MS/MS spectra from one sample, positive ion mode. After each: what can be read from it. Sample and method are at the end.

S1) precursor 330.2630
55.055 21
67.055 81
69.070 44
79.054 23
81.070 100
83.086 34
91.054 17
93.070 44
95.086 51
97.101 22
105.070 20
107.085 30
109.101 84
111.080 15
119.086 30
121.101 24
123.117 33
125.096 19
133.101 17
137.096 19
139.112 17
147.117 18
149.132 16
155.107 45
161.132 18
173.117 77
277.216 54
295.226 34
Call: Fragment formulas: 109.101 C8H13+, 81.070 C6H9+, 67.055 C5H7+. Ion C18H36NO4+, likely [M+NH4]+ of C18H32O4; structure open. tR 325 s.

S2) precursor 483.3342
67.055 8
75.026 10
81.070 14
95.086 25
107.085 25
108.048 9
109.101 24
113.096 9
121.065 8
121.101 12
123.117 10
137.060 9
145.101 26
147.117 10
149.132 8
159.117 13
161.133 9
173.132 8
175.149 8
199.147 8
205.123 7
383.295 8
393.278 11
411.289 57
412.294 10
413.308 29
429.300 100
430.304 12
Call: Ion C27H47O7+, likely [M+H]+ of C27H46O7; structure open. Likely class: Steroids and steroid derivatives. tR 280 s.

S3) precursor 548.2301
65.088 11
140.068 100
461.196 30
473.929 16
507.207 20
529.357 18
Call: Unassigned. tR 297 s.

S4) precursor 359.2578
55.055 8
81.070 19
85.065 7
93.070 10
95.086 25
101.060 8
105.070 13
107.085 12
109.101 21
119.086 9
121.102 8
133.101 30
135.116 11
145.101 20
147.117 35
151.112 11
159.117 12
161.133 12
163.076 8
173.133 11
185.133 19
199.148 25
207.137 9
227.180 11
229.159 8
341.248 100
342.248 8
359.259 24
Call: Peaks explained: 341.248 C23H33O2+, 199.148 C15H19+, 147.117 C11H15+, 133.101 C10H13+. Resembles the [M+H-H2O]+ spectrum of Deoxycholic acid (CC(CCC(=O)O)C1CCC2C3CCC4CC(O)CCC4(C)C3CC(O)C12C, m/z 375.2894); the precursor differs by -CH4. That gives C23H35O3+. The formula is firmer than the structure. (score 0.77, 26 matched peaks). tR 298 s.

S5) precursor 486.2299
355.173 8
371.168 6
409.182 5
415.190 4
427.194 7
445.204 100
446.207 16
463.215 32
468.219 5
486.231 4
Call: Unknown. tR 324 s.

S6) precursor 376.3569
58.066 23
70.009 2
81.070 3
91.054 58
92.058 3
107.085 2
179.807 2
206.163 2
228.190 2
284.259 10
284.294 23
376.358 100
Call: Fragments: 284.294 C18H38NO+, 91.054 C7H7+, 81.070 C6H9+, 58.066 C3H8N+. Ion C25H46NO+, likely [M]+ of C25H46NO; structure open. Likely class: Benzene and substituted derivatives. tR 339 s.
Candidates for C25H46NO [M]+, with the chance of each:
- C[N+](C)(CCCCCCCCCCCCCCCCO)Cc1ccccc1 (in silico) (18%)
- other (82%)

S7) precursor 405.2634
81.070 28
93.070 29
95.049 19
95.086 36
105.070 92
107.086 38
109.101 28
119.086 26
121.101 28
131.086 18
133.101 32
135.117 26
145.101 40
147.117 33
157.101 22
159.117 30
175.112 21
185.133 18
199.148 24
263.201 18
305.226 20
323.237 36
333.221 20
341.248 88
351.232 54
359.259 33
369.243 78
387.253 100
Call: Fragments: 387.253 C24H35O4+, 369.243 C24H33O3+, 351.232 C24H31O2+, 145.101 C11H13+, 107.086 C8H11+, 105.070 C8H9+. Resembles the [M+H-H2O]+ spectrum of cholic acid (CC(CCC(=O)O)C1CCC2C3C(O)CC4CC(O)CCC4(C)C3CC(O)C12C, m/z 391.2843); the precursor differs by +O -H2. That gives C24H37O5+. The scaffold is a hypothesis. tR 290 s.

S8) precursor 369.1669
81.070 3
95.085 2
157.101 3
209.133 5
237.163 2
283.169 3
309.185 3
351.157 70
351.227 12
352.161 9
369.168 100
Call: Fragments: 351.157 C20H24NaO4+, 283.169 C19H23O2+, 209.133 C16H17+. Ion C20H26NaO5+, likely [M+Na]+ of C20H26O5; structure open. tR 275 s.

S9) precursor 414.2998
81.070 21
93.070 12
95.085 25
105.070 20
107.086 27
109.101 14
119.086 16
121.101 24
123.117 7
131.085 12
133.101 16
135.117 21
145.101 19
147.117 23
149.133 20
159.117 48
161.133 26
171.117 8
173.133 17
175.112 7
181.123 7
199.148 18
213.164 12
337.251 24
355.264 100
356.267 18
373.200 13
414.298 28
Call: Peaks explained: 355.264 C24H35O2+, 337.251 C24H33O+, 161.133 C12H17+, 159.117 C12H15+, 107.086 C8H11+, 95.085 C7H11+. Ion formula C26H40NO3+; adduct and structure open. Likely class: Steroids and steroid derivatives. tR 285 s.
Candidates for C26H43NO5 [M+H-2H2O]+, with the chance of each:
- CC(CCC(=O)O)C1CCC2C3C(O)CC4CC(OC(=O)CN)CCC4(C)C3CCC12C (7%)
- CC(CCC(=O)O)C1CCC2C3C(O)CC4CC(NCC(=O)O)CCC4(C)C3CCC12C (in silico) (5%)
- CC(=O)NC1CCC2(C)C(C1)C(O)C(O)C1C3CCC(C(C)CCC(=O)O)C3(C)CCC12 (in silico) (3%)
- other (85%)

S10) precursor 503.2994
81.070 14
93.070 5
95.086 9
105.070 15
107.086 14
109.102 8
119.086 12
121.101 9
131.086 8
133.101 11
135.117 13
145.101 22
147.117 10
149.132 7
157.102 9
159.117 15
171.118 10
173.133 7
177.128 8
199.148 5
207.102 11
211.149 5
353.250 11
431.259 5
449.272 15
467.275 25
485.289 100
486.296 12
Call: Fragments: 485.289 C29H41O6+, 145.101 C11H13+, 105.070 C8H9+. Level 3: related to the [M+H]+ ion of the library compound, CC(CCC(=O)OCc1cc(=O)c(O)co1)C1CCC2C3C(=O)C(O)C4CC(O)CCC4(C)C3CCC12C, with -CO (-27.9949 Da). Ion C29H43O7+, neutral C29H42O7. The formula is firmer than the structure. tR 326 s.

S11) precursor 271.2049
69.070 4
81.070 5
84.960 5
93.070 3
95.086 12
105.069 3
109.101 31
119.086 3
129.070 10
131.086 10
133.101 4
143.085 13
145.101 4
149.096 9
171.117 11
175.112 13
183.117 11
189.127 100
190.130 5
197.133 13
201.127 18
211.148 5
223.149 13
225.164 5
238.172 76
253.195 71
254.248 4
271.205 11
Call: Fragment formulas: 253.195 C19H25+, 189.127 C13H17O+, 109.101 C8H13+. Ion formula C19H27O+; adduct and structure open. Possibly formed in the source. tR 315 s.

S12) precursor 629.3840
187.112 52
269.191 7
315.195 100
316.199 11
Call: Ion formula C40H53O6+; adduct and structure open. Likely class: Prenol lipids. tR 359 s.

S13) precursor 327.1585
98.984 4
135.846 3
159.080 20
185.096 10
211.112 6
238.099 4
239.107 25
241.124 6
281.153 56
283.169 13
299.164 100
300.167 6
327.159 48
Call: Ion formula C20H23O4+; adduct and structure open. tR 319 s.
Candidates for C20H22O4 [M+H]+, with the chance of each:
- triptonolide, CC(C)c1ccc2c(c1O)C(=O)CC1C3=C(CCC21C)C(=O)OC3 (24%)
- CC(C)C1=CC2=CC3OC(=O)C4(C)CCC=C(C2=C(O)C1=O)C34C (11%)
- CC(C)c1cc2c(cc1O)C1(C)CCCC3(C)C(=O)OC(=C31)C2=O (9%)
- Triptoquinonide, CC(C)C1=CC(=O)C2=C(CCC3C4=C(CCC23C)C(=O)OC4)C1=O (5%)
- other (51%)

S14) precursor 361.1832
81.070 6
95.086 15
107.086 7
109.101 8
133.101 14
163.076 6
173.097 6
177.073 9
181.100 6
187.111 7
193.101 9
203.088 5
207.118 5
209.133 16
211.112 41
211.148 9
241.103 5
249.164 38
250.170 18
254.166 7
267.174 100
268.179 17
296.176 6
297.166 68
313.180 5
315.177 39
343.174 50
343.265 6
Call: The ion is best explained as C21H29O3S+. tR 291 s.

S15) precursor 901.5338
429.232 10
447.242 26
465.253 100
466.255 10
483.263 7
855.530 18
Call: No annotation. tR 284 s.

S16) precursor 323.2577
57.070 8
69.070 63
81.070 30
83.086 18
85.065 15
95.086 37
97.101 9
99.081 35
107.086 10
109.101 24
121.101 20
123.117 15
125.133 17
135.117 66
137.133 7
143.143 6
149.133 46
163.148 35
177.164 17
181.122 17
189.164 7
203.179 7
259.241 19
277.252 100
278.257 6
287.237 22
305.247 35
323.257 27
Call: Peaks explained: 277.252 C19H33O+, 149.133 C11H17+, 135.117 C10H15+, 69.070 C5H9+. Ion C20H35O3+, likely [M+H]+ of C20H34O3; structure open. Likely class: Prenol lipids. tR 356 s.
Candidates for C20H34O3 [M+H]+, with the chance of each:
- Imbricatolic Acid, C=C1CCC2C(C)(C(=O)O)CCCC2(C)C1CCC(C)CCO (13%)
- other (87%)

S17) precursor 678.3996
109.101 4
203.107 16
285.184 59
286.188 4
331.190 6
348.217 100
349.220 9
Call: Ion C40H56NO8+, likely [2M+NH4]+ of C20H26O4; structure open. Likely class: Prenol lipids. Another ion of the same compound would help confirm this. tR 312 s.

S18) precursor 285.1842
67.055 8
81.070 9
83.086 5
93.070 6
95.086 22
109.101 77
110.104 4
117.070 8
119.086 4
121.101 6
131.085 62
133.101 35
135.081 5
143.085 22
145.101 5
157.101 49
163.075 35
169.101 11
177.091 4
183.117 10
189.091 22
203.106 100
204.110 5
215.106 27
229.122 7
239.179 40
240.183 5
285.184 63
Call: Main product ions: 203.106 C13H15O2+, 131.085 C10H11+, 109.101 C8H13+. Ion formula C19H25O2+; adduct and structure open. May be an in-source fragment of S17. tR 310 s.

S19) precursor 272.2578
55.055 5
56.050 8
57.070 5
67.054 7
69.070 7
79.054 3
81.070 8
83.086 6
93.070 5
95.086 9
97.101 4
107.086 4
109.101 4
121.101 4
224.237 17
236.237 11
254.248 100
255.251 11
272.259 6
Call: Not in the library, but it fragments like SPB 17:1;O2 offset by -14.0157 = -CH2. Ion C16H34NO2+, neutral C16H33NO2. Suggests one CH2 fewer (demethylated form or lower homolog). The formula is firmer than the structure. tR 311 s.

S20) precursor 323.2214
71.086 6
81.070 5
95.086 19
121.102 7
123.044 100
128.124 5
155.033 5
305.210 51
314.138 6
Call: Assigned ions: 305.210 C19H29O3+, 123.044 C7H7O2+. Ion C19H31O4+, likely [M+H]+ of C19H30O4; structure open. tR 340 s.
Candidates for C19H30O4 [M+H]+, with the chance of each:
- O=C(O)CCCCCCCCCCCCc1cc(O)cc(O)c1 (in silico) (17%)
- other (83%)

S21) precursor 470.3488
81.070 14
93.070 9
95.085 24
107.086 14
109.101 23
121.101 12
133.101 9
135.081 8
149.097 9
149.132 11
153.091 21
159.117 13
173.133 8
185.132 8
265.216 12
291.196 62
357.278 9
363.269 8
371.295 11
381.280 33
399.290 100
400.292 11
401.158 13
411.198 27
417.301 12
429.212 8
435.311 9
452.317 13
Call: Fragment formulas: 399.290 C26H39O3+, 381.280 C26H37O2+, 109.101 C8H13+, 95.085 C7H11+. Ion C26H48NO6+, likely [M+NH4]+ of C26H44O6; structure open. tR 320 s.

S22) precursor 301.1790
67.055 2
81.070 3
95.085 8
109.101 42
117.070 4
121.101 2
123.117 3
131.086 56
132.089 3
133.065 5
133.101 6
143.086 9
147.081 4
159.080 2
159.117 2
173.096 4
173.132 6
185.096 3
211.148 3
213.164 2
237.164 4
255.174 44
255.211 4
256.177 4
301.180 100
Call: Assigned ions: 255.174 C18H23O+, 131.086 C10H11+, 109.101 C8H13+. Ion formula C19H25O3+; adduct and structure open. Likely class: Prenol lipids. tR 323 s.

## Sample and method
Organism or sample type: Rattus norvegicus
Instrument: maXis
Method: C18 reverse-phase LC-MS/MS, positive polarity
Material: feces
Title: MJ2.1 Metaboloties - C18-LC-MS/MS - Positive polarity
